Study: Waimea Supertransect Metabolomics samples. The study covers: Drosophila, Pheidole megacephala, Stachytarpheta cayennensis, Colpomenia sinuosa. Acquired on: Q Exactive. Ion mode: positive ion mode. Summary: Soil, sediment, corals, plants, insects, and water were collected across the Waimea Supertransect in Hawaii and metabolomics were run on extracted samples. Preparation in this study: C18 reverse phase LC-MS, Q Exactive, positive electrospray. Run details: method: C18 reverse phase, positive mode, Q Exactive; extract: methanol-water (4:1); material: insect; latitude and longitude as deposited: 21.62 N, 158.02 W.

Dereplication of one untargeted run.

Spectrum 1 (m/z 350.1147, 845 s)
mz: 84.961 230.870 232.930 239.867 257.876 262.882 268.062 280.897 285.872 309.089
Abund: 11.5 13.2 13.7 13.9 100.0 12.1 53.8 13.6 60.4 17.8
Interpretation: Not annotated.

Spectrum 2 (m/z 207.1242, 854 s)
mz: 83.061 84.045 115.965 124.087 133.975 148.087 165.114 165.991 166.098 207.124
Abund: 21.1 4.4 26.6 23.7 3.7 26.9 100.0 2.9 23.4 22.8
assignment: [C4H7N2+] [C4H6NO+] - [C6H10N3+ loss of C4H5NO] - [C8H10N3+ loss of C2H5NO] [C8H13N4+ loss of C2H2O] - [C8H12N3O+ loss of C2H3N] [C10H15N4O+ precursor]
Interpretation: The ion is C10H15N4O+. Confidence 0.95.

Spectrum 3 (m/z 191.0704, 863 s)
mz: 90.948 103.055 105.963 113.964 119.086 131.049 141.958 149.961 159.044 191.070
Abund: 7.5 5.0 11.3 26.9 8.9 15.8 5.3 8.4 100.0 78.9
assignment: - [C8H7+ loss of C3H4O3] - - [C9H11+ loss of C2O3] [C9H7O+ loss of C2H4O2] - - [C10H7O2+ loss of CH4O] [C11H11O3+ precursor]
Interpretation: The ion is C11H11O3+. Confidence 0.99.

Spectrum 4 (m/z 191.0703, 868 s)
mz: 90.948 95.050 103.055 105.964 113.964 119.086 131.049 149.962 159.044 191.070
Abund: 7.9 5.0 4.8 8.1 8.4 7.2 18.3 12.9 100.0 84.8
assignment: - [C6H7O+ loss of C5H4O2] [C8H7+ loss of C3H4O3] - - [C9H11+ loss of C2O3] [C9H7O+ loss of C2H4O2] - [C10H7O2+ loss of CH4O] [C11H11O3+ precursor]
Interpretation: The ion is C11H11O3+. Confidence 1.00.

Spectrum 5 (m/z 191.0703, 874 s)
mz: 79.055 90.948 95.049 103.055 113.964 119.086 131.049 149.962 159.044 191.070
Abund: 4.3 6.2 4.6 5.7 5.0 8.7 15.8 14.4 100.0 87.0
assignment: [C6H7+] - [C6H7O+ loss of C5H4O2] [C8H7+ loss of C3H4O3] - [C9H11+ loss of C2O3] [C9H7O+ loss of C2H4O2] - [C10H7O2+ loss of CH4O] [C11H11O3+ precursor]
Interpretation: The ion is C11H11O3+. Confidence 1.00.

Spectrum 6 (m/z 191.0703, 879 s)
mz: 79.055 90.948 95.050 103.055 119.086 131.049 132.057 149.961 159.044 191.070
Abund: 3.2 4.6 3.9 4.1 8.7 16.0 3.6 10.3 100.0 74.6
assignment: - - - [C8H7+ loss of C3H4O3] [C9H11+ loss of C2O3] [C9H7O+ loss of C2H4O2] - - [C10H7O2+ loss of CH4O] [C11H11O3+ precursor]
Interpretation: The ion is C11H11O3+. Confidence 1.00.

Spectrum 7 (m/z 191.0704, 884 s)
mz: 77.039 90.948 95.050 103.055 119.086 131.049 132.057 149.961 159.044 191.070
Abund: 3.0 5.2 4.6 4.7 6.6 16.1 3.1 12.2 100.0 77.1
assignment: - - [C6H7O+ loss of C5H4O2] [C8H7+ loss of C3H4O3] [C9H11+ loss of C2O3] [C9H7O+ loss of C2H4O2] - - [C10H7O2+ loss of CH4O] [C11H11O3+ precursor]
Interpretation: The ion is C11H11O3+. Confidence 1.00.

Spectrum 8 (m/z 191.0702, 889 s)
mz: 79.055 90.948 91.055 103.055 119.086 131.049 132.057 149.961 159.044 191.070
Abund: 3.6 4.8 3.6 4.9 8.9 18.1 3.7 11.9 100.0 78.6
assignment: - - - [C8H7+ loss of C3H4O3] [C9H11+ loss of C2O3] [C9H7O+ loss of C2H4O2] - - [C10H7O2+ loss of CH4O] [C11H11O3+ precursor]
Interpretation: The ion is C11H11O3+. Confidence 1.00.

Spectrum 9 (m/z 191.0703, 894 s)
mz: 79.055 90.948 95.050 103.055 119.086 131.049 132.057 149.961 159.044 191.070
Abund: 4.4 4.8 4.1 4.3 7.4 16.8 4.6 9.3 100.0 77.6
assignment: [C6H7+] - [C6H7O+ loss of C5H4O2] [C8H7+ loss of C3H4O3] [C9H11+ loss of C2O3] [C9H7O+ loss of C2H4O2] - - [C10H7O2+ loss of CH4O] [C11H11O3+ precursor]
Interpretation: The ion is C11H11O3+. Confidence 1.00.

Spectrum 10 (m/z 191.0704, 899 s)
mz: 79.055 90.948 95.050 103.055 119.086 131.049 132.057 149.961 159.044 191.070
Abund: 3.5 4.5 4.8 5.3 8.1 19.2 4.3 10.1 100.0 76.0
assignment: - - [C6H7O+ loss of C5H4O2] [C8H7+ loss of C3H4O3] [C9H11+ loss of C2O3] [C9H7O+ loss of C2H4O2] - - [C10H7O2+ loss of CH4O] [C11H11O3+ precursor]
Interpretation: The ion is C11H11O3+. Confidence 1.00.
